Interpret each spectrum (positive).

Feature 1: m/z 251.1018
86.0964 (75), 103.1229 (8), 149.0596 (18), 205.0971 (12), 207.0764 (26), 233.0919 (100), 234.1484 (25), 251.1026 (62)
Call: The ion is C12H15N2O4+. Retention 161 s.
Assigned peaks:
- 251.1026: C12H15N2O4+ precursor
- 233.0919: C12H13N2O3+ (loss of H2O)
- 207.0764: C10H11N2O3+ (loss of C2H4O)
- 205.0971: C11H13N2O2+ (loss of CH2O2)
- 149.0596: C9H9O2+

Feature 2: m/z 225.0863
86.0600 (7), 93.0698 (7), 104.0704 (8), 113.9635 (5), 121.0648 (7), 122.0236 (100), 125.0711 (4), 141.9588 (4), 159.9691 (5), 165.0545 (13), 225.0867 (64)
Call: Likely formula C10H12N2O4 ([M+H]+, ion C10H13N2O4+). Class: Carboxylic acids and derivatives. Retention 141 s.
Assigned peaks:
- 225.0867: C10H13N2O4+ precursor
- 165.0545: C9H9O3+ (loss of CH4N2O)
- 125.0711: C6H9N2O+
- 122.0236: C6H4NO2+
- 121.0648: C8H9O+
- 104.0704: C4H10NO2+
- 93.0698: C7H9+
- 86.0600: C4H8NO+

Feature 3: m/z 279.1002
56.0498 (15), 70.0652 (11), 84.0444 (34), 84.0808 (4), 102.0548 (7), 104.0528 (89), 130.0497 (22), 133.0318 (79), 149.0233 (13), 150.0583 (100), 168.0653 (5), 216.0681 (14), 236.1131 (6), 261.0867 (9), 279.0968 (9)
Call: Neutral formula C10H18N2O5S ([M+H]+); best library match gamma-Glutamylmethionine, SMILES O=C(O)C(N)CCC(=O)NC(CCSC)C(=O)O. Isomers are not excluded. Retention 130 s.
Assigned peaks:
- 216.0681: C9H14NO3S+ (loss of CH5NO2)
- 168.0653: C8H10NO3+
- 150.0583: C5H12NO2S+ (*NC(CCSC)C(=O)O)
- 133.0318: C5H9O2S+ (*C(CCSC)C(=O)O)
- 130.0497: C5H8NO3+ (*C(=O)CCC(N)C(=O)O)
- 104.0528: C4H10NS+
- 102.0548: C4H8NO2+ (*CCC(N)C(=O)O)
- 84.0444: C4H6NO+
- 56.0498: C3H6N+

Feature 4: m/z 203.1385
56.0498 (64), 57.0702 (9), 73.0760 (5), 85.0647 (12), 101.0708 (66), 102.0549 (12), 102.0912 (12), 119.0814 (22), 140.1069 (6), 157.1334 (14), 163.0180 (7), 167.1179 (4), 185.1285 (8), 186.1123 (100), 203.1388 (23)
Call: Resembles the [M+H]+ spectrum of Lys-C5:0 (CCCCC(=O)NC(CCCCN)C(=O)O, m/z 231.1703); the precursor differs by -C2H4. So [M+H]+ of C9H18N2O3. The formula is firmer than the structure. Retention 143 s.
Assigned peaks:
- 203.1388: C9H19N2O3+ precursor
- 186.1123: C9H16NO3+ (loss of NH3)
- 185.1285: C9H17N2O2+ (loss of H2O)
- 167.1179: C9H15N2O+ (loss of 2 H2O)
- 157.1334: C8H17N2O+ (loss of CH2O2)
- 140.1069: C8H14NO+ (loss of CH5NO2)
- 119.0814: C4H11N2O2+ (loss of C5H8O)
- 102.0912: C5H12NO+
- 102.0549: C4H8NO2+
- 101.0708: C4H9N2O+
- 85.0647: C5H9O+
- 73.0760: C3H9N2+
- 57.0702: C4H9+
- 56.0498: C3H6N+

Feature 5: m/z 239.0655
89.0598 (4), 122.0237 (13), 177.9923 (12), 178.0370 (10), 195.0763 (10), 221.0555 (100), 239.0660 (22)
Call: C10H11N2O5+ fits the precursor and fragments; [M+H]+ of C10H10N2O5. Structure not assigned. Retention 165 s.
Assigned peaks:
- 239.0660: C10H11N2O5+ precursor
- 221.0555: C10H9N2O4+ (loss of H2O)
- 195.0763: C9H11N2O3+ (loss of CO2)
- 122.0237: C6H4NO2+

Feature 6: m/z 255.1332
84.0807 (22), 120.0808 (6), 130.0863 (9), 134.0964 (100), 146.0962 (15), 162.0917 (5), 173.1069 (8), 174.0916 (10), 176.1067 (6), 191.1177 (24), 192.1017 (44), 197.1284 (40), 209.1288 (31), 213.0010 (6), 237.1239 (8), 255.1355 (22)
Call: Likely formula C12H18N2O4 ([M+H]+, ion C12H19N2O4+). Retention 155 s.
Assigned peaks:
- 255.1355: C12H19N2O4+ precursor
- 237.1239: C12H17N2O3+ (loss of H2O)
- 209.1288: C11H17N2O2+ (loss of CH2O2)
- 197.1284: C10H17N2O2+ (loss of C2H2O2)
- 192.1017: C11H14NO2+ (loss of CH5NO2)
- 191.1177: C11H15N2O+ (loss of CH2O2 + H2O)
- 176.1067: C11H14NO+ (loss of CH5NO3)
- 174.0916: C11H12NO+ (loss of CH7NO3)
- 173.1069: C11H13N2+ (loss of CH6O4)
- 162.0917: C10H12NO+ (loss of C2H7NO3)
- 146.0962: C10H12N+
- 134.0964: C9H12N+
- 130.0863: C6H12NO2+
- 120.0808: C8H10N+
- 84.0807: C5H10N+
Chance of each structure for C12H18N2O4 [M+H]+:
- 0.09 pyrraline, NC(CCCCn1c(C=O)ccc1CO)C(=O)O
- 0.05 NC(CCCCn1cccc1C(=O)CO)C(=O)O (in silico)
- 0.86 other

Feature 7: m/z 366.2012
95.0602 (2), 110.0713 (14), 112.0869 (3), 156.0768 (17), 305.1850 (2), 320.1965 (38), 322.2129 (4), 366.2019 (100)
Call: The ion is C18H28N3O5+. Retention 162 s.
Assigned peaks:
- 366.2019: C18H28N3O5+ precursor
- 322.2129: C17H28N3O3+ (loss of CO2)
- 320.1965: C17H26N3O3+ (loss of CH2O2)
- 305.1850: C17H25N2O3+ (loss of CH3NO2)
- 156.0768: C6H10N3O2+
- 112.0869: C5H10N3+
- 110.0713: C5H8N3+
- 95.0602: C5H7N2+

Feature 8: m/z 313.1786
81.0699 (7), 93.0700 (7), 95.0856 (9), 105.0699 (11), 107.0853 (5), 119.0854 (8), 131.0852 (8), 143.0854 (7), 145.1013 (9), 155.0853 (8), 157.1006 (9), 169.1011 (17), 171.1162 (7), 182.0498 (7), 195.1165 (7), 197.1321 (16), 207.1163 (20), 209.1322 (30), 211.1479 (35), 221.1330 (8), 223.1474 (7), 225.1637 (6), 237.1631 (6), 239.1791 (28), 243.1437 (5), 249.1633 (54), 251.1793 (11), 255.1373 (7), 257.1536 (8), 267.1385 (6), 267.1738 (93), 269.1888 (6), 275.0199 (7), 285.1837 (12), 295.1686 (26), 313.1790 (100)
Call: The ion is C20H25O3+. Retention 143 s.
Assigned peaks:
- 313.1790: C20H25O3+ precursor
- 295.1686: C20H23O2+ (loss of H2O)
- 267.1738: C19H23O+ (loss of CH2O2)
- 267.1385: C18H19O2+ (loss of C2H6O)
- 257.1536: C17H21O2+ (loss of C3H4O)
- 255.1373: C17H19O2+ (loss of C3H6O)
- 251.1793: C19H23+ (loss of CH2O3)
- 249.1633: C19H21+ (loss of CH2O2 + H2O)
- 239.1791: C18H23+ (loss of C2H2O3)
- 237.1631: C18H21+ (loss of C2H4O3)
- 225.1637: C17H21+ (loss of C3H4O3)
- 223.1474: C17H19+ (loss of C3H6O3)
- 221.1330: C17H17+ (loss of C3H8O3)
- 211.1479: C16H19+
- 209.1322: C16H17+
- 207.1163: C16H15+
- 197.1321: C15H17+
- 195.1165: C15H15+
- 171.1162: C13H15+
- 169.1011: C13H13+
- 157.1006: C12H13+
- 155.0853: C12H11+
- 145.1013: C11H13+
- 143.0854: C11H11+
- 131.0852: C10H11+
- 119.0854: C9H11+
- 107.0853: C8H11+
- 105.0699: C8H9+
- 95.0856: C7H11+
- 93.0700: C7H9+
- 81.0699: C6H9+

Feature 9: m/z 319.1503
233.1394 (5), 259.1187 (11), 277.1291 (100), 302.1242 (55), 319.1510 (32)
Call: Ion formula probably C14H19N6O3+. Retention 164 s.
Assigned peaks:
- 319.1510: C14H19N6O3+ precursor
- 302.1242: C14H16N5O3+ (loss of NH3)
- 277.1291: C13H17N4O3+ (loss of CH2N2)
- 259.1187: C13H15N4O2+ (loss of CH4N2O)
- 233.1394: C12H17N4O+ (loss of C2H2N2O2)

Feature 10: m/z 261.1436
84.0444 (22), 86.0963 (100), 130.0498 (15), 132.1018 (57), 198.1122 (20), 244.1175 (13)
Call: gamma-Glutamylleucine, C11H20N2O5, [M+H]+, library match (level 2). SMILES CC(C)CC(NC(=O)CCC(N)C(=O)O)C(=O)O No standard was run, so an isomer is possible. Retention 157 s.
Assigned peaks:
- 244.1175: C11H18NO5+ (loss of NH3)
- 198.1122: C10H16NO3+ (loss of CH5NO2)
- 132.1018: C6H14NO2+
- 130.0498: C5H8NO3+
- 86.0963: C5H12N+
- 84.0444: C4H6NO+

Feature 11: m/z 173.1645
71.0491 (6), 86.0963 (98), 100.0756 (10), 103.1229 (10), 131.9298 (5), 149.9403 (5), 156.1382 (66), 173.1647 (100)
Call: Likely formula C9H20N2O ([M+H]+, ion C9H21N2O+). Retention 132 s.
Assigned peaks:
- 173.1647: C9H21N2O+ precursor
- 156.1382: C9H18NO+ (loss of NH3)
- 103.1229: C5H15N2+ (loss of C4H6O)
- 100.0756: C5H10NO+ (loss of C4H11N)
- 86.0963: C5H12N+ (loss of C4H9NO)
- 71.0491: C4H7O+
Chance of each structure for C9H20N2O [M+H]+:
- 0.11 N-(5-aminopentyl)butanamide, CCCC(=O)NCCCCCN (in silico)
- 0.05 N-(5-aminopentyl)-2-methylpropanamide, CC(C)C(=O)NCCCCCN
- 0.84 other

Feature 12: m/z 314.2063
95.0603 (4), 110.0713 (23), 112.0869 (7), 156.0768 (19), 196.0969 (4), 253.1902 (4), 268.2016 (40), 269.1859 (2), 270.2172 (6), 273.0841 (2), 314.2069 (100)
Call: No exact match. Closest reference: a known compound, CCCCCCCC(C)NC(Cc1cnc[nH]1)C(=O)O ([M+H]+ 282.2176), shifted by +31.9898 (+O2). Formula C15H27N3O4, [M+H]+. Likely change: two more oxygens. The link is tentative. Retention 162 s.
Assigned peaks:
- 314.2069: C15H28N3O4+ precursor
- 270.2172: C14H28N3O2+ (loss of CO2)
- 268.2016: C14H26N3O2+ (loss of CH2O2)
- 156.0768: C6H10N3O2+
- 112.0869: C5H10N3+
- 110.0713: C5H8N3+
- 95.0603: C5H7N2+

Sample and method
Organism or sample type: Mandrillus sphinx
MS platform: Q Exactive
Method: LC-MS/MS, Q Exactive, DDA
Material: feces
Extract: 50% methanol
Dataset: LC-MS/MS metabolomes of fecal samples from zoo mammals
Tags: Feces
